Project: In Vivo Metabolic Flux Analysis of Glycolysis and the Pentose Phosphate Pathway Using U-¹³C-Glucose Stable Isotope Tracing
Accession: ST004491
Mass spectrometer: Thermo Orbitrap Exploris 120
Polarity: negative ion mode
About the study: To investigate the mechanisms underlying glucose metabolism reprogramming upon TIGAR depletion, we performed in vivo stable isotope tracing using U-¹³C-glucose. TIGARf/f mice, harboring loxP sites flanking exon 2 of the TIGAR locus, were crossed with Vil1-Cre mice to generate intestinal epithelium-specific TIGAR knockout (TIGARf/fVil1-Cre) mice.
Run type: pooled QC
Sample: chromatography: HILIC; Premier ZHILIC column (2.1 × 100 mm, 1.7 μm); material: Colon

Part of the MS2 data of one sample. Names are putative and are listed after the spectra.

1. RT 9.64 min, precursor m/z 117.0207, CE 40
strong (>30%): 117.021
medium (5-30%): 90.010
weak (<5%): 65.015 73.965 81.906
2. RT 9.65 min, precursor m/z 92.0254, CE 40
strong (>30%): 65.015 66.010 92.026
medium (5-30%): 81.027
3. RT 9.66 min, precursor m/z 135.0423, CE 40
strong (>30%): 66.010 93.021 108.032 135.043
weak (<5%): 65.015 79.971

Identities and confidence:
1 (117.0207): Composition C5HN4-; not identified further.
Fragment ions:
  90.010 C4N3- (loss of HCN)
  117.021 precursor
2 (92.0254): C4H2N3-; most likely C4H3N3 as [M-H]-. No structure assigned.
Fragment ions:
  65.015 C3HN2- (loss of HCN)
  92.026 precursor
3 (135.0423): C4H3N6-; most likely C4H4N6 as [M-H]-. No structure assigned.
Ranked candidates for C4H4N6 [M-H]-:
  [1,2,4]triazolo[1,5-a][1,3,5]triazin-7-amine, Nc1ncnc2ncnn12, p=8%
  4,6-diamino-1,3,5-triazine-2-carbonitrile, N#Cc1nc(N)nc(N)n1, p=4%
  something else, p=88%
